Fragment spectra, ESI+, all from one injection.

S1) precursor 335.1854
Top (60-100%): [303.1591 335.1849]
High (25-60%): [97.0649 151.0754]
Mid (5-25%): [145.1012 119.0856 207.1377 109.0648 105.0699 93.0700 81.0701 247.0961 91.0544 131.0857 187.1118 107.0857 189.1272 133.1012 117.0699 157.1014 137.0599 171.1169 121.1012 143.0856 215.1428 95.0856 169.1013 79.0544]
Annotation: Ion formula C19H27O5+; adduct and structure open. Estimated probability 0.99. RT 453 s.
Peaks: 335.1849 = C19H27O5+ (precursor); 303.1591 = C18H23O4+ loss of CH4O; 247.0961 = C14H15O4+ loss of C5H12O; 215.1428 = C15H19O+; 207.1377 = C13H19O2+; 189.1272 = C13H17O+; 187.1118 = C13H15O+; 171.1169 = C13H15+; 169.1013 = C13H13+; 157.1014 = C12H13+; 151.0754 = C9H11O2+; 145.1012 = C11H13+; 143.0856 = C11H11+; 137.0599 = C8H9O2+; 133.1012 = C10H13+; 131.0857 = C10H11+; 121.1012 = C9H13+; 119.0856 = C9H11+; 117.0699 = C9H9+; 109.0648 = C7H9O+; 107.0857 = C8H11+; 105.0699 = C8H9+; 97.0649 = C6H9O+; 95.0856 = C7H11+; 93.0700 = C7H9+; 91.0544 = C7H7+; 81.0701 = C6H9+; 79.0544 = C6H7+

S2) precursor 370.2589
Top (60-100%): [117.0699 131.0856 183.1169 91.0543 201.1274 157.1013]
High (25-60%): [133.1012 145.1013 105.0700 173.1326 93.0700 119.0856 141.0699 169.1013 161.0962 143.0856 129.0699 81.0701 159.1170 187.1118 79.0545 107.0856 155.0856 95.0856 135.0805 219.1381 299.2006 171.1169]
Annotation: Ion formula C20H36NO5+; adduct and structure open. Estimated probability 1.00. RT 453 s.
Peaks: 299.2006 = C20H27O2+ loss of H9NO3; 201.1274 = C14H17O+; 187.1118 = C13H15O+; 183.1169 = C14H15+; 173.1326 = C13H17+; 171.1169 = C13H15+; 169.1013 = C13H13+; 161.0962 = C11H13O+; 159.1170 = C12H15+; 157.1013 = C12H13+; 155.0856 = C12H11+; 145.1013 = C11H13+; 143.0856 = C11H11+; 141.0699 = C11H9+; 135.0805 = C9H11O+; 133.1012 = C10H13+; 131.0856 = C10H11+; 129.0699 = C10H9+; 119.0856 = C9H11+; 117.0699 = C9H9+; 107.0856 = C8H11+; 105.0700 = C8H9+; 95.0856 = C7H11+; 93.0700 = C7H9+; 91.0543 = C7H7+; 81.0701 = C6H9+; 79.0545 = C6H7+

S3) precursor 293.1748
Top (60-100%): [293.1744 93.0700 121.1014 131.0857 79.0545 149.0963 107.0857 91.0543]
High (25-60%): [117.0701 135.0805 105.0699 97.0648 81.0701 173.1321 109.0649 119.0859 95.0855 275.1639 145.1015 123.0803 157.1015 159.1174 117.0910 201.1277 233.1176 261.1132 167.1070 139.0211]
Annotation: Ion formula C17H25O4+; adduct and structure open. Estimated probability 1.00. RT 454 s.
Peaks: 293.1744 = C17H25O4+ (precursor); 275.1639 = C17H23O3+ loss of H2O; 233.1176 = C14H17O3+ loss of C3H8O; 201.1277 = C14H17O+ loss of C3H8O3; 173.1321 = C13H17+; 167.1070 = C10H15O2+; 159.1174 = C12H15+; 157.1015 = C12H13+; 149.0963 = C10H13O+; 145.1015 = C11H13+; 135.0805 = C9H11O+; 131.0857 = C10H11+; 123.0803 = C8H11O+; 121.1014 = C9H13+; 119.0859 = C9H11+; 117.0910 = C6H13O2+; 117.0701 = C9H9+; 109.0649 = C7H9O+; 107.0857 = C8H11+; 105.0699 = C8H9+; 97.0648 = C6H9O+; 95.0855 = C7H11+; 93.0700 = C7H9+; 91.0543 = C7H7+; 81.0701 = C6H9+; 79.0545 = C6H7+

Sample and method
Source given for the study: Ocean Environmental Samples
Mass spectrometer: Q Exactive
Study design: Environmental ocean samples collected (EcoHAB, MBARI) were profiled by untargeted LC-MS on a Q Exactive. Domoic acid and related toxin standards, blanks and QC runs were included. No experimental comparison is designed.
Method: Q Exactive
Dataset: 220420 EcoHABMBARI0421 EnvMetabOrbi
